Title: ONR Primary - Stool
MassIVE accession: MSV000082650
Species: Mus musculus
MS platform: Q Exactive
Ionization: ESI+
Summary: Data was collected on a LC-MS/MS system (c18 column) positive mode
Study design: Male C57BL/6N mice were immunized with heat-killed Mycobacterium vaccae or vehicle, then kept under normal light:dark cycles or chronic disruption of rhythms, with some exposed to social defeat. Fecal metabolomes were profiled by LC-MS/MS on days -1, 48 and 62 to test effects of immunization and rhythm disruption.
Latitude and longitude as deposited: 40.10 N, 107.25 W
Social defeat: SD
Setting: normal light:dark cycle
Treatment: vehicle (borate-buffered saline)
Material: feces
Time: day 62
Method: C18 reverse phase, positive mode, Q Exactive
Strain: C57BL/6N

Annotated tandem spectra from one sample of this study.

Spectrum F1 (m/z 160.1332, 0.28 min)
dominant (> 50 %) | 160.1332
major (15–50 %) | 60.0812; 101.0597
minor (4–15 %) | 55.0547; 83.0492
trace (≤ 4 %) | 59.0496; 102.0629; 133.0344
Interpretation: Ion formula C8H18NO2+; adduct and structure open.
Annotated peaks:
160.1332: precursor
101.0597: C5H9O2+ (C3H9N lost)
83.0492: C5H7O+ (C3H11NO lost)
60.0812: C3H10N+ (C5H8O2 lost)
59.0496: C3H7O+ (C5H11NO lost)
55.0547: C4H7+ (C4H11NO2 lost)

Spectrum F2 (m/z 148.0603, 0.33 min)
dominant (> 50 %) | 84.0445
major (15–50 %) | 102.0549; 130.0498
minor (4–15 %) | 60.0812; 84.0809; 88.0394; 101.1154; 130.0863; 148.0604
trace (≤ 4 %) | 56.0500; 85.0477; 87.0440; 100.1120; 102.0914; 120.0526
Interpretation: [M+H]+ of C5H9NO4. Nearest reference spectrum glutamic acid, C(CC(N)C(=O)O)C(=O)O; the fit is partial, so an isomer is as likely.
Annotated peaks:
148.0604: precursor
130.0498: C5H8NO3+ (H2O lost)
102.0549: C4H8NO2+ (CH2O2 lost)
84.0445: C4H6NO+ (CH2O2 + H2O lost)
56.0500: C3H6N+ (C2H4O4 lost)

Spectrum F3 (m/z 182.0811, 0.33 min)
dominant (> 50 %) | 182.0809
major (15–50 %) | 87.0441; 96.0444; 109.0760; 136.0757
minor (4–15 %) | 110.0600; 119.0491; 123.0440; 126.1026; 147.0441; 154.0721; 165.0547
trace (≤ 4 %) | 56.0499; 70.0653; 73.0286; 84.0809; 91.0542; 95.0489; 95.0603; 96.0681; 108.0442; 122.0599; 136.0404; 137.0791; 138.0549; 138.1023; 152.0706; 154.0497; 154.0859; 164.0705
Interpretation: Ion formula C9H12NO3+; adduct and structure open.
Annotated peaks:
182.0809: precursor
165.0547: C9H9O3+ (NH3 lost)
164.0705: C9H10NO2+ (H2O lost)
152.0706: C8H10NO2+ (CH2O lost)
147.0441: C9H7O2+ (H2O + NH3 lost)
138.0549: C7H8NO2+ (C2H4O lost)
136.0757: C8H10NO+ (CH2O2 lost)
123.0440: C7H7O2+ (C2H5NO lost)
119.0491: C8H7O+ (CH5NO2 lost)
110.0600: C6H8NO+ (C3H4O2 lost)
96.0444: C5H6NO+ (C4H6O2 lost)
91.0542: C7H7+ (C2H5NO3 lost)
87.0441: C4H7O2+ (C5H5NO lost)
73.0286: C3H5O2+ (C6H7NO lost)

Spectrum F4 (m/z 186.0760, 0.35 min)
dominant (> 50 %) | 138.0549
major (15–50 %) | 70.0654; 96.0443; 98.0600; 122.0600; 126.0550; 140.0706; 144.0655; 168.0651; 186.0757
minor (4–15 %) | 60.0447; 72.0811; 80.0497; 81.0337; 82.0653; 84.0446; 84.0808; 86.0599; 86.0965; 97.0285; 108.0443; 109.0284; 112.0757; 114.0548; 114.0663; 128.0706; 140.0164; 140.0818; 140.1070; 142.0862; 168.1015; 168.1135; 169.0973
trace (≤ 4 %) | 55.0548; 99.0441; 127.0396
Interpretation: Ion formula C8H12NO4+; adduct and structure open.
Annotated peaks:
186.0757: precursor
168.0651: C8H10NO3+ (H2O lost)
144.0655: C6H10NO3+ (C2H2O lost)
142.0862: C7H12NO2+ (CO2 lost)
140.0706: C7H10NO2+ (CH2O2 lost)
138.0549: C7H8NO2+ (CH4O2 lost)
128.0706: C6H10NO2+ (C2H2O2 lost)
126.0550: C6H8NO2+ (C2H4O2 lost)
122.0600: C7H8NO+ (CH2O2 + H2O lost)
114.0548: C5H8NO2+ (C3H4O2 lost)
112.0757: C6H10NO+ (C2H2O3 lost)
109.0284: C6H5O2+ (C2H7NO2 lost)
108.0443: C6H6NO+ (C2H6O3 lost)
98.0600: C5H8NO+ (C3H4O3 lost)
97.0285: C5H5O2+ (C3H7NO2 lost)
96.0443: C5H6NO+ (C3H6O3 lost)
86.0965: C5H12N+ (C3O4 lost)
86.0599: C4H8NO+ (C4H4O3 lost)
84.0808: C5H10N+ (C3H2O4 lost)
84.0446: C4H6NO+ (C4H6O3 lost)
82.0653: C5H8N+ (C3H4O4 lost)
81.0337: C5H5O+ (C3H7NO3 lost)
80.0497: C5H6N+ (C3H6O4 lost)
72.0811: C4H10N+ (C4H2O4 lost)
70.0654: C4H8N+ (C4H4O4 lost)
60.0447: C2H6NO+ (C6H6O3 lost)

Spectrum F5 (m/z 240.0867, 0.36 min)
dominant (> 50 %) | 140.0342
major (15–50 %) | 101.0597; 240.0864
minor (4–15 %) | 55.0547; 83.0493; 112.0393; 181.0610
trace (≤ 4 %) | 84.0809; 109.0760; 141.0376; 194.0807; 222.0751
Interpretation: Ion formula C11H14NO5+; adduct and structure open. Likely class: Pyridines and derivatives.
Annotated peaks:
240.0864: precursor
140.0342: C6H6NO3+ (C5H8O2 lost)
112.0393: C5H6NO2+ (C6H8O3 lost)
101.0597: C5H9O2+ (C6H5NO3 lost)
83.0493: C5H7O+ (C6H7NO4 lost)
55.0547: C4H7+ (C7H7NO5 lost)

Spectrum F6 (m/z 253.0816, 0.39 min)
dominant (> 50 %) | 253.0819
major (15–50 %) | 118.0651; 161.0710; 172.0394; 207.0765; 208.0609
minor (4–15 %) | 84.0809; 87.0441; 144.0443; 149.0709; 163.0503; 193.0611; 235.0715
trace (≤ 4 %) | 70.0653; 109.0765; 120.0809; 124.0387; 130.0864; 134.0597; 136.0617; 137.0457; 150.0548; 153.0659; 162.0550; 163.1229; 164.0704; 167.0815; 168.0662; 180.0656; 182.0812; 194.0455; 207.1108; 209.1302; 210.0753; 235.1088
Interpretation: C11H13N2O5+; most likely C11H12N2O5 as [M+H]+. No structure assigned.
Chance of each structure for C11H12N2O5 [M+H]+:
2-[(2-aminobenzoyl)amino]butanedioic acid, Nc1ccccc1C(=O)NC(CC(=O)O)C(=O)O: 10%
none of these: 90%
Annotated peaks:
253.0819: precursor
235.0715: C11H11N2O4+ (H2O lost)
208.0609: C10H10NO4+ (CH3NO lost)
207.0765: C10H11N2O3+ (CH2O2 lost)
193.0611: C9H9N2O3+ (C2H4O2 lost)
172.0394: C10H6NO2+ (CH7NO3 lost)
167.0815: C8H11N2O2+ (C3H2O3 lost)
163.0503: C8H7N2O2+ (C3H6O3 lost)
162.0550: C9H8NO2+ (C2H5NO3 lost)
161.0710: C9H9N2O+ (C2H4O4 lost)
149.0709: C8H9N2O+ (C3H4O4 lost)
144.0443: C9H6NO+ (C2H7NO4 lost)
118.0651: C8H8N+ (C3H5NO5 lost)
87.0441: C4H7O2+ (C7H6N2O3 lost)
84.0809: C5H10N+ (C6H3NO5 lost)

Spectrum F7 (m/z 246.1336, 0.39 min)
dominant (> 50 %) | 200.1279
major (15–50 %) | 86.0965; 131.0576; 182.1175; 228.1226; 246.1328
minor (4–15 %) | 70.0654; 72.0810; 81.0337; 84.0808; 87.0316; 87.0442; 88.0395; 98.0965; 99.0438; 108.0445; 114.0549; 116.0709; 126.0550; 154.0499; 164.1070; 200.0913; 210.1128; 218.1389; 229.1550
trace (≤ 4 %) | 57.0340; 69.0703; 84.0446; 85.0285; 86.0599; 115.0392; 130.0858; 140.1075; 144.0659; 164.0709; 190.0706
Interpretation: Ion formula C11H20NO5+; adduct and structure open.
Annotated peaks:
246.1328: precursor
228.1226: C11H18NO4+ (H2O lost)
218.1389: C10H20NO4+ (CO lost)
210.1128: C11H16NO3+ (2 H2O lost)
200.1279: C10H18NO3+ (CH2O2 lost)
200.0913: C9H14NO4+ (C2H6O lost)
182.1175: C10H16NO2+ (CH2O2 + H2O lost)
164.1070: C10H14NO+ (CH6O4 lost)
126.0550: C6H8NO2+ (C5H12O3 lost)
116.0709: C5H10NO2+ (C6H10O3 lost)
114.0549: C5H8NO2+ (C6H12O3 lost)
108.0445: C6H6NO+ (C5H14O4 lost)
99.0438: C5H7O2+ (C6H13NO3 lost)
98.0965: C6H12N+ (C5H8O5 lost)
88.0395: C3H6NO2+ (C8H14O3 lost)
87.0442: C4H7O2+ (C7H13NO3 lost)
86.0965: C5H12N+ (C6H8O5 lost)
84.0808: C5H10N+ (C6H10O5 lost)
81.0337: C5H5O+ (C6H15NO4 lost)
72.0810: C4H10N+ (C7H10O5 lost)
70.0654: C4H8N+ (C7H12O5 lost)

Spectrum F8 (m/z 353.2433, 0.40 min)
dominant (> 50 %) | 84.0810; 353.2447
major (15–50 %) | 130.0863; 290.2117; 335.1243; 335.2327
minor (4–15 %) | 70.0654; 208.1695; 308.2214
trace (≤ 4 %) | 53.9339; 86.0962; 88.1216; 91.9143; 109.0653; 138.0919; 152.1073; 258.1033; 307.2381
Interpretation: Ion formula C19H33N2O4+; adduct and structure open. Likely class: Carboxylic acids and derivatives.
Chance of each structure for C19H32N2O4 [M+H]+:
CC(C)CC(=NCCCCC(N)C(=O)O)C1=C(O)CC(C)(C)CC1=O: 35%
none of these: 65%
Annotated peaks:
353.2447: precursor
335.2327: C19H31N2O3+ (H2O lost)
308.2214: C18H30NO3+ (CH3NO lost)
307.2381: C18H31N2O2+ (CH2O2 lost)
290.2117: C18H28NO2+ (CH5NO2 lost)
208.1695: C13H22NO+ (C6H11NO3 lost)
152.1073: C9H14NO+
138.0919: C8H12NO+
130.0863: C6H12NO2+
109.0653: C7H9O+
86.0962: C5H12N+
84.0810: C5H10N+
70.0654: C4H8N+

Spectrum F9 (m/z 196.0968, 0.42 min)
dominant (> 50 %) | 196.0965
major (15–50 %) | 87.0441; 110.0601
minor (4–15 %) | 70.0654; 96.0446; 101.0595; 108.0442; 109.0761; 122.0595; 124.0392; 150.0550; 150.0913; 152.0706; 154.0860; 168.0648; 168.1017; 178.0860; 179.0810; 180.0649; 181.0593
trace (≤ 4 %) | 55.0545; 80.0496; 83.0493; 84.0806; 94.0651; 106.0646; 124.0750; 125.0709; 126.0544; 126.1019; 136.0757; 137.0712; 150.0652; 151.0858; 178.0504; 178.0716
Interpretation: Ion formula C10H14NO3+; adduct and structure open.
Annotated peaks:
196.0965: precursor
180.0649: C9H10NO3+ (CH4 lost)
178.0860: C10H12NO2+ (H2O lost)
168.1017: C9H14NO2+ (CO lost)
168.0648: C8H10NO3+ (C2H4 lost)
154.0860: C8H12NO2+ (C2H2O lost)
152.0706: C8H10NO2+ (C2H4O lost)
150.0913: C9H12NO+ (CH2O2 lost)
150.0550: C8H8NO2+ (C2H6O lost)
124.0750: C7H10NO+ (C3H4O2 lost)
124.0392: C6H6NO2+ (C4H8O lost)
122.0595: C7H8NO+ (C3H6O2 lost)
110.0601: C6H8NO+ (C4H6O2 lost)
108.0442: C6H6NO+ (C4H8O2 lost)
101.0595: C5H9O2+ (C5H5NO lost)
96.0446: C5H6NO+ (C5H8O2 lost)
94.0651: C6H8N+ (C4H6O3 lost)
87.0441: C4H7O2+ (C6H7NO lost)
84.0806: C5H10N+ (C5H4O3 lost)
80.0496: C5H6N+ (C5H8O3 lost)
70.0654: C4H8N+ (C6H6O3 lost)
55.0545: C4H7+ (C6H7NO3 lost)

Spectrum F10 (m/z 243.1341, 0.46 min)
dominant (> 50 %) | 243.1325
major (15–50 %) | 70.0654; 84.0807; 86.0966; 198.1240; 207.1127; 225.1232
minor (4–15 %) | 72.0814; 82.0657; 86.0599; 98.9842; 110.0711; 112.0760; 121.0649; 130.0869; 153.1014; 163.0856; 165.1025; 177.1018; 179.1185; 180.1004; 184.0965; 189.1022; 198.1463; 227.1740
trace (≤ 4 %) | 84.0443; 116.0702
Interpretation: Ion formula C11H19N2O4+; adduct and structure open. Likely class: Carboxylic acids and derivatives.
Annotated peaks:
243.1325: precursor
225.1232: C11H17N2O3+ (H2O lost)
207.1127: C11H15N2O2+ (2 H2O lost)
189.1022: C11H13N2O+ (3 H2O lost)
184.0965: C9H14NO3+ (C2H5NO lost)
179.1185: C10H15N2O+ (CH2O2 + H2O lost)
177.1018: C10H13N2O+ (CH6O3 lost)
165.1025: C9H13N2O+ (C2H6O3 lost)
163.0856: C9H11N2O+ (C2H8O3 lost)
153.1014: C8H13N2O+ (C3H6O3 lost)
130.0869: C6H12NO2+ (C5H7NO2 lost)
121.0649: C8H9O+ (C3H10N2O3 lost)
116.0702: C5H10NO2+ (C6H9NO2 lost)
112.0760: C6H10NO+ (C5H9NO3 lost)
86.0966: C5H12N+ (C6H7NO4 lost)
86.0599: C4H8NO+ (C7H11NO3 lost)
84.0807: C5H10N+ (C6H9NO4 lost)
84.0443: C4H6NO+ (C7H13NO3 lost)
82.0657: C5H8N+ (C6H11NO4 lost)
72.0814: C4H10N+ (C7H9NO4 lost)
70.0654: C4H8N+ (C7H11NO4 lost)

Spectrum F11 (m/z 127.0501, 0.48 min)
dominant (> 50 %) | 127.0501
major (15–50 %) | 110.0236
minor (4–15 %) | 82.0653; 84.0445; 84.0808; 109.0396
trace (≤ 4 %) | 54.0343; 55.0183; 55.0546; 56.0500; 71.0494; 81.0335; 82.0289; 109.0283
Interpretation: [M+H]+ of Thymine (C5H6N2O2); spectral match. Cc1cnc(O)nc1O Isomers are not excluded.
Annotated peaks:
127.0501: precursor
110.0236: C5H4NO2+ (NH3 lost)
109.0396: C5H5N2O+ (H2O lost)
84.0445: C4H6NO+ (HNCO lost)
82.0289: C4H4NO+ (CH3NO lost)
56.0500: C3H6N+ (C2HNO2 lost)
54.0343: C3H4N+ (C2H3NO2 lost)

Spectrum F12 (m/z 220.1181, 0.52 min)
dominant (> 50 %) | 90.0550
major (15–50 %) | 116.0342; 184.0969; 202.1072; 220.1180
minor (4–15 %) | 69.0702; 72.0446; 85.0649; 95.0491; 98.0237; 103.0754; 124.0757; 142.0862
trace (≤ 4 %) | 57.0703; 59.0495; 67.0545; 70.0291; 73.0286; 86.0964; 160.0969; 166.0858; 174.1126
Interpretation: pantothenic acid, C9H17NO5, [M+H]+, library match (level 2). SMILES CC(C)(CO)C(O)C(=O)NCCC(=O)O.
Annotated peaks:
220.1180: precursor
202.1072: C9H16NO4+ (H2O lost)
184.0969: C9H14NO3+ (2 H2O lost)
174.1126: C8H16NO3+ (CH2O2 lost)
166.0858: C9H12NO2+ (3 H2O lost)
160.0969: C7H14NO3+ from *CNC(=O)C(O)C(C)(C)CO
142.0862: C7H12NO2+ (C2H6O3 lost)
124.0757: C7H10NO+ (C2H8O4 lost)
116.0342: C4H6NO3+ from *C(=O)NCCC(=O)O
103.0754: C5H11O2+ from *C(O)C(C)(C)CO
98.0237: C4H4NO2+ (C5H14O3 lost)
95.0491: C6H7O+ (C3H11NO4 lost)
90.0550: C3H8NO2+ (C6H10O3 lost)
86.0964: C5H12N+ (C4H6O5 lost)
85.0649: C5H9O+ (C4H9NO4 lost)
73.0286: C3H5O2+ (C6H13NO3 lost)
72.0446: C3H6NO+ (C6H12O4 lost)
70.0291: C3H4NO+ (C6H14O4 lost)
69.0702: C5H9+ (C4H9NO5 lost)
67.0545: C5H7+ (C4H11NO5 lost)
59.0495: C3H7O+ (C6H11NO4 lost)
57.0703: C4H9+ (C5H9NO5 lost)

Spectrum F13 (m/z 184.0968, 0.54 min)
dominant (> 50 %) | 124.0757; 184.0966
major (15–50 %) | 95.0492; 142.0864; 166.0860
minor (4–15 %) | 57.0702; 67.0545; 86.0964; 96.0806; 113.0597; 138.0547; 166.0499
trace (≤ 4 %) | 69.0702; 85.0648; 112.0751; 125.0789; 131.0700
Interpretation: Ion formula C9H14NO3+; adduct and structure open.
Annotated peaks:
184.0966: precursor
166.0860: C9H12NO2+ (H2O lost)
142.0864: C7H12NO2+ (C2H2O lost)
138.0547: C7H8NO2+ (C2H6O lost)
124.0757: C7H10NO+ (C2H4O2 lost)
113.0597: C6H9O2+ (C3H5NO lost)
96.0806: C6H10N+ (C3H4O3 lost)
95.0492: C6H7O+ (C3H7NO2 lost)
86.0964: C5H12N+ (C4H2O3 lost)
67.0545: C5H7+ (C4H7NO3 lost)
57.0702: C4H9+ (C5H5NO3 lost)

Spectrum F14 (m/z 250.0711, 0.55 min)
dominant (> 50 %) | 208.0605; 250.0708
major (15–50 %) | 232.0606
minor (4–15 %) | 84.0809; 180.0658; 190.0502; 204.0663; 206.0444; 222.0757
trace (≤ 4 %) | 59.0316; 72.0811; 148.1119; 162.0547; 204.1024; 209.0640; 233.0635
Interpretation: C12H12NO5+; most likely C12H11NO5 as [M+H]+. No structure assigned.
Annotated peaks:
250.0708: precursor
232.0606: C12H10NO4+ (H2O lost)
222.0757: C11H12NO4+ (CO lost)
208.0605: C10H10NO4+ (C2H2O lost)
206.0444: C10H8NO4+ (C2H4O lost)
204.0663: C11H10NO3+ (CH2O2 lost)
190.0502: C10H8NO3+ (C2H4O2 lost)
180.0658: C9H10NO3+ (C3H2O2 lost)

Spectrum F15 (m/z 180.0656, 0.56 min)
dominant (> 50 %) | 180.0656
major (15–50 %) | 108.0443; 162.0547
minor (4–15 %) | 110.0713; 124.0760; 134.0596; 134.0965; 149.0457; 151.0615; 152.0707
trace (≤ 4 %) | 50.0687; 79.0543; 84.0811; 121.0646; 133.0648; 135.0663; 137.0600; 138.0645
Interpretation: Ion formula C9H10NO3+; adduct and structure open.
Chance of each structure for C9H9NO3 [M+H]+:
N-(3,4-dihydroxyphenyl)prop-2-enamide, C=CC(=O)Nc1ccc(O)c(O)c1: 6%
Adrenochrome, CN1CC(O)C2=CC(=O)C(=O)C=C21: 5%
none of these: 89%
Annotated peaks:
180.0656: precursor
162.0547: C9H8NO2+ (H2O lost)
152.0707: C8H10NO2+ (CO lost)
137.0600: C8H9O2+ (HNCO lost)
134.0596: C8H8NO+ (CH2O2 lost)
124.0760: C7H10NO+ (C2O2 lost)
121.0646: C8H9O+ (CHNO2 lost)
108.0443: C6H6NO+ (C3H4O2 lost)
79.0543: C6H7+ (C3H3NO3 lost)

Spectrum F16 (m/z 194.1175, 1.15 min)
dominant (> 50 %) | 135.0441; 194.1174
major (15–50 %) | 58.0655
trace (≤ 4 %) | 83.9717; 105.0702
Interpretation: C11H16NO2+; most likely C11H15NO2 as [M+H]+. No structure assigned.
Chance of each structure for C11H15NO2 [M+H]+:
pentyl pyridine-4-carboxylate, CCCCCOC(=O)c1ccncc1: 12%
none of these: 88%
Annotated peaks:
194.1174: precursor
135.0441: C8H7O2+ (C3H9N lost)
58.0655: C3H8N+ (C8H8O2 lost)

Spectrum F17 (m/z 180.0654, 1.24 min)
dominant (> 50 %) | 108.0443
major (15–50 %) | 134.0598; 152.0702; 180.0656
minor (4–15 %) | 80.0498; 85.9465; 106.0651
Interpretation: Ion formula C9H10NO3+; adduct and structure open.
Chance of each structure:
2-[2-formyl-5-(hydroxymethyl)pyrrol-1-yl]propanoic acid, CC(C(=O)O)n1c(C=O)ccc1CO as [M+H-H2O]+ (in silico): 17%
CC1C(=O)OCc2ccc(C=O)n21 as [M+H]+: 4%
none of these: 79%
Annotated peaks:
180.0656: precursor
152.0702: C8H10NO2+ (CO lost)
134.0598: C8H8NO+ (CH2O2 lost)
108.0443: C6H6NO+ (C3H4O2 lost)
106.0651: C7H8N+ (C2H2O3 lost)
80.0498: C5H6N+ (C4H4O3 lost)

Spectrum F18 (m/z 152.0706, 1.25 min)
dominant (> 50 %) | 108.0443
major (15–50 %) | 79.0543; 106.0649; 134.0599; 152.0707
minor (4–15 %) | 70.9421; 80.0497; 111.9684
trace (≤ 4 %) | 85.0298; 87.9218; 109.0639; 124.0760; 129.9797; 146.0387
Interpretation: Ion formula C8H10NO2+; adduct and structure open. Possibly formed in the source.
Annotated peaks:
152.0707: precursor
134.0599: C8H8NO+ (H2O lost)
108.0443: C6H6NO+ (C2H4O lost)
106.0649: C7H8N+ (CH2O2 lost)
80.0497: C5H6N+ (C3H4O2 lost)
79.0543: C6H7+ (C2H3NO2 lost)
